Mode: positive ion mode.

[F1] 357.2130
strong (>30%): 83.0609 [C4H7N2+] 86.0970 [C5H12N+] 132.1020 [C6H14NO2+] 173.0920 [C7H13N2O3+] 180.1131 [C9H14N3O+] 181.0971 [C9H13N2O2+] 208.1080 [C10H14N3O2+] 209.0920 [C10H13N2O3+] 339.2025 [C16H27N4O4+ (loss of H2O)]
medium (5-30%): 84.0449 [C4H6NO+] 127.0867 [C6H11N2O+] 155.0815 [C7H11N2O2+] 187.1077 [C8H15N2O3+] 229.1546 [C11H21N2O3+]
ID: Ion C16H29N4O5+, likely [M+H]+ of C16H28N4O5; structure open. (p = 0.97). Eluted at 2.6 min.
Structure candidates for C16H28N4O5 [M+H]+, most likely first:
- Gln-Pro-Leu, CC(C)CC(NC(=O)C1CCCN1C(=O)C(N)CCC(N)=O)C(=O)O: 27%
- Gln-Pro-Ile, CCC(C)C(NC(=O)C1CCCN1C(=O)C(N)CCC(N)=O)C(=O)O: 15%
- something else: 58%

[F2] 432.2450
strong (>30%): 86.0970 [C5H12N+] 133.0608 [C4H9N2O3+] 173.1284 [C8H17N2O2+] 201.1233 [C9H17N2O3+] 232.1290 [C9H18N3O4+]
medium (5-30%): 84.0813 [C5H10N+] 87.0558 [C3H7N2O+] 129.1023 [C6H13N2O+] 132.1020 [C6H14NO2+] 214.1185 [C9H16N3O3+] 215.1026 [C9H15N2O4+] 255.1701 [C13H23N2O3+] 300.1914 [C14H26N3O4+]
weak (<5%): 84.0450 [C4H6NO+]
ID: Ion C18H34N5O7+, likely [M+H]+ of C18H33N5O7; structure open. (p = 1.00). Eluted at 2.6 min.

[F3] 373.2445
strong (>30%): 86.0970 [C5H12N+] 130.0500 [C5H8NO3+] 147.0764 [C5H11N2O3+] 199.1805 [C11H23N2O+]
medium (5-30%): 84.0450 [C4H6NO+] 84.0814 [C5H10N+] 101.0713 [C4H9N2O+] 129.1024 [C6H13N2O+] 161.0920 [C6H13N2O3+] 185.1648 [C10H21N2O+] 203.1025 [C8H15N2O4+] 213.1597 [C11H21N2O2+] 227.1754 [C12H23N2O2+] 260.1604 [C11H22N3O4+]
ID: Ion C17H33N4O5+, likely [M+H]+ of C17H32N4O5; structure open. (p = 0.99). Eluted at 2.6 min.

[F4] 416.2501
strong (>30%): 84.0814 [C5H10N+] 86.0970 [C5H12N+] 129.1024 [C6H13N2O+] 147.0764 [C5H11N2O3+]
medium (5-30%): 84.0450 [C4H6NO+] 130.0500 [C5H8NO3+] 133.0608 [C4H9N2O3+] 136.0757 [C8H10NO+] 143.1180 [C7H15N2O+] 157.0972 [C7H13N2O2+] 157.1335 [C8H17N2O+] 171.1127 [C8H15N2O2+] 185.1285 [C9H17N2O2+] 285.1918 [C13H25N4O3+]
ID: Ion C18H34N5O6+, likely [M+H]+ of C18H33N5O6; structure open. (p = 0.96). Eluted at 2.6 min.

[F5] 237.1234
strong (>30%): 120.0810 [C8H10N+] 166.0862 [C9H12NO2+ (loss of C3H5NO)]
medium (5-30%): 84.0813 [C5H10N+] 86.0969 [C5H12N+] 129.1023 [C6H13N2O+] 191.1180 [C11H15N2O+ (loss of CH2O2)] 237.1257 [C12H17N2O3+ (precursor)]
weak (<5%): 88.0399 103.0545 130.0863 131.0492 147.1127 149.0595 185.1646
ID: Ion C12H17N2O3+, likely [M+H]+ of C12H16N2O3; structure open. Likely class: Carboxylic acids and derivatives. (p = 0.99). Eluted at 2.6 min.
Structure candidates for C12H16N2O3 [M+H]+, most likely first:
- Ala-phe, CC(N)C(=O)NC(Cc1ccccc1)C(=O)O: 30%
- something else: 70%

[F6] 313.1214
strong (>30%): 175.0866 [C10H11N2O+] 249.1233 [C13H17N2O3+ (loss of CH4OS)]
medium (5-30%): 84.0814 [C5H10N+] 86.0970 [C5H12N+] 91.0547 [C7H7+] 120.0810 [C8H10N+] 132.0809 [C9H10N+] 184.0758 [C12H10NO+] 186.0913 [C12H12NO+] 203.1180 [C12H15N2O+] 221.0921 [C11H13N2O3+ (loss of C3H8OS)] 231.1130 [C13H15N2O2+ (loss of CH6O2S)] 267.1162 [C13H19N2O2S+ (loss of CH2O2)] 313.1235 [C14H21N2O4S+ (precursor)]
ID: Ion C14H21N2O4S+, likely [M+H]+ of C14H20N2O4S; structure open. Likely class: Carboxylic acids and derivatives. (p = 0.97). Eluted at 2.6 min.
Structure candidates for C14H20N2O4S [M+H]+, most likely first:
- CS(=O)CCC(N)C(=O)NC(Cc1ccccc1)C(=O)O (in silico): 22%
- something else: 78%

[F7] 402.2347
strong (>30%): 86.0970 [C5H12N+] 143.1179 [C7H15N2O+] 152.0706 [C8H10NO2+] 171.1127 [C8H15N2O2+] 198.0760 [C9H12NO4+] 215.1026 [C9H15N2O4+] 232.1291 [C9H18N3O4+]
medium (5-30%): 87.0558 [C3H7N2O+] 127.0867 [C6H11N2O+] 129.1023 [C6H13N2O+] 173.0920 [C7H13N2O3+] 186.1237 [C8H16N3O2+] 214.1185 [C9H16N3O3+] 286.1396 [C12H20N3O5+]
ID: Ion C17H32N5O6+, likely [M+H]+ of C17H31N5O6; structure open. (p = 0.98). Eluted at 2.6 min.
Structure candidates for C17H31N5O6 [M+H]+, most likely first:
- CCC(C)C(NC(=O)CN)C(=O)NC(CC(N)=O)C(=O)NC(C(=O)O)C(C)C (in silico): 9%
- CC(C)CC(NC(=O)CN)C(=O)NC(CC(N)=O)C(=O)NC(C(=O)O)C(C)C (in silico): 5%
- something else: 86%

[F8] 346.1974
strong (>30%): 86.0969 [C5H12N+] 199.1803 [C11H23N2O+] 201.1232 [C9H17N2O3+] 229.1180 [C10H17N2O4+]
medium (5-30%): 102.0553 [C4H8NO2+] 143.1178 [C7H15N2O+] 183.1127 [C9H15N2O2+] 187.1076 [C8H15N2O3+] 227.1751 [C12H23N2O2+] 346.1968 [C15H28N3O6+ (precursor)]
weak (<5%): 84.0449 [C4H6NO+] 118.0864 [C5H12NO2+] 215.1028 215.1385
ID: Ion C15H28N3O6+, likely [M+H]+ of C15H27N3O6; structure open. (p = 0.98). Eluted at 2.6 min.
Structure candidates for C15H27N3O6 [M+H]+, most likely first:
- Leu-Asp-Val, CC(C)CC(N)C(=O)NC(CC(=O)O)C(=O)NC(C(=O)O)C(C)C: 16%
- Ile-Asp-Val, CCC(C)C(N)C(=O)NC(CC(=O)O)C(=O)NC(C(=O)O)C(C)C: 6%
- Glu-Val-Val, CC(C)C(NC(=O)C(NC(=O)C(N)CCC(=O)O)C(C)C)C(=O)O: 5%
- Asp-Leu-Val, CC(C)CC(NC(=O)C(N)CC(=O)O)C(=O)NC(C(=O)O)C(C)C: 4%
- something else: 69%

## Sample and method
Source given for the study: environmental samples
Mass spectrometer: Q Exactive
Extract: PPL solid-phase extraction
Material: seawater dissolved organic matter
Method: positive mode
Setting: sea foam
Project: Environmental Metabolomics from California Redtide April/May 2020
